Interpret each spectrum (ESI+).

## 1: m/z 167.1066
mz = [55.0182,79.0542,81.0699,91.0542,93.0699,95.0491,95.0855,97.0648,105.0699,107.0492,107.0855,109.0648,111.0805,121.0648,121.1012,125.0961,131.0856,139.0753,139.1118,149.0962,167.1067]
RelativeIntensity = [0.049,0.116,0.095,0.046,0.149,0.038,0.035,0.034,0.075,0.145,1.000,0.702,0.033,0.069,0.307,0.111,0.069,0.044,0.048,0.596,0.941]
Ion formula C10H15O2+; adduct and structure open. Observed at 428 s.
Assigned peaks: 167.1067 precursor | 149.0962 C10H13O+ (H2O lost) | 139.1118 C9H15O+ (CO lost) | 139.0753 C8H11O2+ (C2H4 lost) | 131.0856 C10H11+ (2 H2O lost) | 125.0961 C8H13O+ (C2H2O lost) | 121.1012 C9H13+ (CH2O2 lost) | 121.0648 C8H9O+ (C2H6O lost) | 109.0648 C7H9O+ (C3H6O lost) | 107.0855 C8H11+ (C2H4O2 lost) | 107.0492 C7H7O+ (C3H8O lost) | 105.0699 C8H9+ (C2H6O2 lost) | 93.0699 C7H9+ (C3H6O2 lost) | 91.0542 C7H7+ (C3H8O2 lost) | 81.0699 C6H9+ (C4H6O2 lost) | 79.0542 C6H7+ (C4H8O2 lost) | 55.0182 C3H3O+

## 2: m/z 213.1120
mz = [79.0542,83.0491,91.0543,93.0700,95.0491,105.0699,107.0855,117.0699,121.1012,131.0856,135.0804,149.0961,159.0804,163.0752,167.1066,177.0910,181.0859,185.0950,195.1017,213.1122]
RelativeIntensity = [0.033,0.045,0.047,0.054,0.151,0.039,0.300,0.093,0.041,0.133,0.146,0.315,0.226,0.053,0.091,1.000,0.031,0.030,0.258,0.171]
Ion C11H17O4+, likely [M+H]+ of C11H16O4; structure open. Observed at 429 s.
Assigned peaks: 213.1122 precursor | 195.1017 C11H15O3+ (H2O lost) | 177.0910 C11H13O2+ (2 H2O lost) | 167.1066 C10H15O2+ (CH2O2 lost) | 163.0752 C10H11O2+ (CH6O2 lost) | 159.0804 C11H11O+ (3 H2O lost) | 149.0961 C10H13O+ (CH2O2 + H2O lost) | 135.0804 C9H11O+ (C2H6O3 lost) | 131.0856 C10H11+ (CH6O4 lost) | 121.1012 C9H13+ (C2H4O4 lost) | 117.0699 C9H9+ (C2H8O4 lost) | 107.0855 C8H11+ | 95.0491 C6H7O+ | 93.0700 C7H9+ | 91.0543 C7H7+ | 83.0491 C5H7O+

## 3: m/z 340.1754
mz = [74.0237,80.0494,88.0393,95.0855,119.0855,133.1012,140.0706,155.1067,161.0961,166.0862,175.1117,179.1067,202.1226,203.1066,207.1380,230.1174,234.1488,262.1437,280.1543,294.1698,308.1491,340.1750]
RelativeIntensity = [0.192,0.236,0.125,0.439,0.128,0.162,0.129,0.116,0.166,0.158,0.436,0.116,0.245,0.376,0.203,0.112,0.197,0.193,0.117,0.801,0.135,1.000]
Ion C17H26NO6+, likely [M+H]+ of C17H25NO6; structure open. Class: Carboxylic acids and derivatives. Observed at 430 s.
Assigned peaks: 340.1750 precursor | 308.1491 C16H22NO5+ (CH4O lost) | 294.1698 C16H24NO4+ (CH2O2 lost) | 280.1543 C15H22NO4+ (C2H4O2 lost) | 262.1437 C15H20NO3+ (C2H6O3 lost) | 234.1488 C14H20NO2+ | 230.1174 C14H16NO2+ | 207.1380 C13H19O2+ | 203.1066 C13H15O2+ | 202.1226 C13H16NO+ | 179.1067 C11H15O2+ | 175.1117 C12H15O+ | 166.0862 C9H12NO2+ | 161.0961 C11H13O+ | 155.1067 C9H15O2+ | 140.0706 C7H10NO2+ | 133.1012 C10H13+ | 119.0855 C9H11+ | 95.0855 C7H11+ | 88.0393 C3H6NO2+ | 80.0494 C5H6N+ | 74.0237 C2H4NO2+

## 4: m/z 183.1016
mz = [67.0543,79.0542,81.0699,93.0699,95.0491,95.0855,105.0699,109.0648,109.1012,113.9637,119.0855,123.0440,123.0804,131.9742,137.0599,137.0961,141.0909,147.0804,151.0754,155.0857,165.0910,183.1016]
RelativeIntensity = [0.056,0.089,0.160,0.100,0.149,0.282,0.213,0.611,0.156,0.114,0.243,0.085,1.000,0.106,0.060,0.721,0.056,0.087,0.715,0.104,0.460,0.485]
Ion formula C10H15O3+; adduct and structure open. Observed at 434 s.
Assigned peaks: 183.1016 precursor | 165.0910 C10H13O2+ (H2O lost) | 151.0754 C9H11O2+ (CH4O lost) | 147.0804 C10H11O+ (2 H2O lost) | 141.0909 C8H13O2+ (C2H2O lost) | 137.0961 C9H13O+ (CH2O2 lost) | 137.0599 C8H9O2+ (C2H6O lost) | 123.0804 C8H11O+ (C2H4O2 lost) | 123.0440 C7H7O2+ (C3H8O lost) | 119.0855 C9H11+ (CH2O2 + H2O lost) | 109.1012 C8H13+ (C2H2O3 lost) | 109.0648 C7H9O+ (C3H6O2 lost) | 105.0699 C8H9+ (C2H6O3 lost) | 95.0855 C7H11+ (C3H4O3 lost) | 95.0491 C6H7O+ (C4H8O2 lost) | 93.0699 C7H9+ (C3H6O3 lost) | 81.0699 C6H9+ | 79.0542 C6H7+ | 67.0543 C5H7+

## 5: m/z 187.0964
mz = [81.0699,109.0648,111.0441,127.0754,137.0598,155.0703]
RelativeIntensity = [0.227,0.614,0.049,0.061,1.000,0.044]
Ion formula C9H15O4+; adduct and structure open. Observed at 437 s.
Assigned peaks: 155.0703 C8H11O3+ (CH4O lost) | 137.0598 C8H9O2+ (CH6O2 lost) | 127.0754 C7H11O2+ (C2H4O2 lost) | 111.0441 C6H7O2+ (C3H8O2 lost) | 109.0648 C7H9O+ (C2H6O3 lost) | 81.0699 C6H9+

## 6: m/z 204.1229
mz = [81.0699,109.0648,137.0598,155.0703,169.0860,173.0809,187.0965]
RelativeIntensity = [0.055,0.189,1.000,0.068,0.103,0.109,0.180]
Ion formula C9H18NO4+; adduct and structure open. Observed at 437 s.
Assigned peaks: 187.0965 C9H15O4+ (NH3 lost) | 173.0809 C8H13O4+ (CH5N lost) | 169.0860 C9H13O3+ (H2O + NH3 lost) | 155.0703 C8H11O3+ (CH7NO lost) | 137.0598 C8H9O2+ (CH9NO2 lost) | 109.0648 C7H9O+ (C2H9NO3 lost) | 81.0699 C6H9+

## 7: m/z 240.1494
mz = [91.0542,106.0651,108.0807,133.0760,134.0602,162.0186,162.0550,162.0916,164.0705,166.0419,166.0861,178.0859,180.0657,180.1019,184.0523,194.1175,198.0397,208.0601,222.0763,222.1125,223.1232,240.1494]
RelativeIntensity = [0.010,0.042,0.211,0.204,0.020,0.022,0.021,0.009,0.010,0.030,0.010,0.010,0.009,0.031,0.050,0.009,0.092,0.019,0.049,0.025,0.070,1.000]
C15H17N3, seen as [M+H]+; assigned to Ditolylguanidine, Cc1ccccc1N=C(N)Nc1ccccc1C. Class: Benzene and substituted derivatives. Observed at 437 s.
Possible structures for C15H17N3 [M+H]+ (probability): Ditolylguanidine, Cc1ccccc1N=C(N)Nc1ccccc1C (1.00) | not listed (0.00)
Assigned peaks: 240.1494 precursor | 223.1232 C15H15N2+ (NH3 lost) | 133.0760 C8H9N2+ | 108.0807 C7H10N+ | 106.0651 C7H8N+ | 91.0542 C7H7+

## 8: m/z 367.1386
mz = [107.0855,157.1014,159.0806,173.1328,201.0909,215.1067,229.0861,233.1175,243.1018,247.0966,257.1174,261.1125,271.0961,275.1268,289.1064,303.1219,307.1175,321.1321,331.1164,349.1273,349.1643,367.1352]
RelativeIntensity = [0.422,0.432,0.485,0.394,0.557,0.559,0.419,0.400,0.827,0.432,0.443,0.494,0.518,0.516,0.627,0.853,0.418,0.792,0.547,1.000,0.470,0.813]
Ion C18H23O8+, likely [M+H]+ of C18H22O8; structure open. Observed at 438 s.
Assigned peaks: 367.1352 precursor | 349.1273 C18H21O7+ (H2O lost) | 307.1175 C16H19O6+ (C2H4O2 lost) | 303.1219 C17H19O5+ (CH2O2 + H2O lost) | 289.1064 C16H17O5+ (C2H6O3 lost) | 271.0961 C16H15O4+ (C2H8O4 lost) | 261.1125 C15H17O4+ | 257.1174 C16H17O3+ | 247.0966 C14H15O4+ | 243.1018 C15H15O3+ | 233.1175 C14H17O3+ | 229.0861 C14H13O3+ | 215.1067 C14H15O2+ | 201.0909 C13H13O2+ | 173.1328 C13H17+ | 159.0806 C11H11O+ | 157.1014 C12H13+ | 107.0855 C8H11+

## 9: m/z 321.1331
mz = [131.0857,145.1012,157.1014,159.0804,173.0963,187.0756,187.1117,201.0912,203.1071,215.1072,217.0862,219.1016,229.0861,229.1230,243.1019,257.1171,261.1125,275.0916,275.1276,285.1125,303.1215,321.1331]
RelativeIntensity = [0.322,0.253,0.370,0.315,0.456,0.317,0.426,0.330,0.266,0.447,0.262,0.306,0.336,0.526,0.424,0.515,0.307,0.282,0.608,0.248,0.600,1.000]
Ion formula C17H21O6+; adduct and structure open. May be an in-source fragment of scan 8. Observed at 439 s.
Assigned peaks: 321.1331 precursor | 285.1125 C17H17O4+ (2 H2O lost) | 275.1276 C16H19O4+ (CH2O2 lost) | 275.0916 C15H15O5+ (C2H6O lost) | 261.1125 C15H17O4+ (C2H4O2 lost) | 257.1171 C16H17O3+ (CH2O2 + H2O lost) | 243.1019 C15H15O3+ (C2H6O3 lost) | 229.1230 C15H17O2+ (C2H4O4 lost) | 229.0861 C14H13O3+ (C3H8O3 lost) | 219.1016 C13H15O3+ | 217.0862 C13H13O3+ | 215.1072 C14H15O2+ | 203.1071 C13H15O2+ | 201.0912 C13H13O2+ | 187.1117 C13H15O+ | 187.0756 C12H11O2+ | 173.0963 C12H13O+ | 159.0804 C11H11O+ | 157.1014 C12H13+ | 145.1012 C11H13+ | 131.0857 C10H11+

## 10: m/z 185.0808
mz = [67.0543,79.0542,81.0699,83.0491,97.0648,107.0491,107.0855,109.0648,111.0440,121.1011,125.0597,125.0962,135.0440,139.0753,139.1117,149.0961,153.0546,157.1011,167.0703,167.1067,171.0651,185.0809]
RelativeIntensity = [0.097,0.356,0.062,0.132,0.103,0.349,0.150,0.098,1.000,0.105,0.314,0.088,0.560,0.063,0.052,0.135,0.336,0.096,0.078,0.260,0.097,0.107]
Ion formula C9H13O4+; adduct and structure open. Observed at 443 s.
Assigned peaks: 185.0809 precursor | 171.0651 C8H11O4+ (CH2 lost) | 167.0703 C9H11O3+ (H2O lost) | 153.0546 C8H9O3+ (CH4O lost) | 139.0753 C8H11O2+ (CH2O2 lost) | 135.0440 C8H7O2+ (CH6O2 lost) | 125.0597 C7H9O2+ (C2H4O2 lost) | 111.0440 C6H7O2+ (C3H6O2 lost) | 109.0648 C7H9O+ (C2H4O3 lost) | 107.0855 C8H11+ (CH2O4 lost) | 107.0491 C7H7O+ (C2H6O3 lost) | 97.0648 C6H9O+ (C3H4O3 lost) | 83.0491 C5H7O+ | 81.0699 C6H9+ | 79.0542 C6H7+ | 67.0543 C5H7+

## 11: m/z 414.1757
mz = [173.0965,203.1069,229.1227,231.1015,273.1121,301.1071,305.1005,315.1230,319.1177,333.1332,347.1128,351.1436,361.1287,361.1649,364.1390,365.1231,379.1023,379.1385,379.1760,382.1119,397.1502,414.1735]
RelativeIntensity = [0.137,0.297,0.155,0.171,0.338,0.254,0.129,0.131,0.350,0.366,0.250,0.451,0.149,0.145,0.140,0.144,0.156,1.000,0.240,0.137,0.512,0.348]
Ion formula C19H28NO9+; adduct and structure open. Observed at 444 s.
Assigned peaks: 414.1735 precursor | 397.1502 C19H25O9+ (NH3 lost) | 379.1385 C19H23O8+ (H2O + NH3 lost) | 365.1231 C18H21O8+ (CH7NO lost) | 364.1390 C18H22NO7+ (CH6O2 lost) | 361.1287 C19H21O7+ (2 H2O + NH3 lost) | 351.1436 C18H23O7+ (CH5NO2 lost) | 347.1128 C18H19O7+ (CH9NO2 lost) | 333.1332 C18H21O6+ (CH7NO3 lost) | 319.1177 C17H19O6+ (C2H9NO3 lost) | 315.1230 C18H19O5+ (CH9NO4 lost) | 301.1071 C17H17O5+ | 273.1121 C16H17O4+ | 231.1015 C14H15O3+ | 229.1227 C15H17O2+ | 203.1069 C13H15O2+ | 173.0965 C12H13O+

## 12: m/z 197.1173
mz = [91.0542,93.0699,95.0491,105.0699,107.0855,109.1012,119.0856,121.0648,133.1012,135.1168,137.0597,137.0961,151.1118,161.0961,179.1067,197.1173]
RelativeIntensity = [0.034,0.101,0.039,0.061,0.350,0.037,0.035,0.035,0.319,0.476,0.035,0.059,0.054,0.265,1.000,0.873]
Level 2: Loliolide | C11H16O3 | [M+H]+ | CC1(C)CC(O)CC2(C)OC(=O)C=C12. Compound class: Organoheterocyclic compounds / Benzofurans. Observed at 444 s.
Assigned peaks: 197.1173 precursor | 179.1067 C11H15O2+ (H2O lost) | 161.0961 C11H13O+ (2 H2O lost) | 151.1118 C10H15O+ (CH2O2 lost) | 137.0961 C9H13O+ (C2H4O2 lost) | 137.0597 C8H9O2+ (C3H8O lost) | 135.1168 C10H15+ (CH2O3 lost) | 133.1012 C10H13+ (CH2O2 + H2O lost) | 121.0648 C8H9O+ (C3H8O2 lost) | 119.0856 C9H11+ (C2H6O3 lost) | 109.1012 C8H13+ (C3H4O3 lost) | 107.0855 C8H11+ (C3H6O3 lost) | 105.0699 C8H9+ (C3H8O3 lost) | 95.0491 C6H7O+ | 93.0699 C7H9+ | 91.0542 C7H7+

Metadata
Listed for the study as a whole: Synechococcus, environmental samples
Mass spectrometer: Q Exactive
Preparation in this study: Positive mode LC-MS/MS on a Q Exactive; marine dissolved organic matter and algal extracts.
This injection: method: positive mode MS/MS, Q Exactive
Dataset: DOM Interlab-LCMS 2021 - lab22
MassIVE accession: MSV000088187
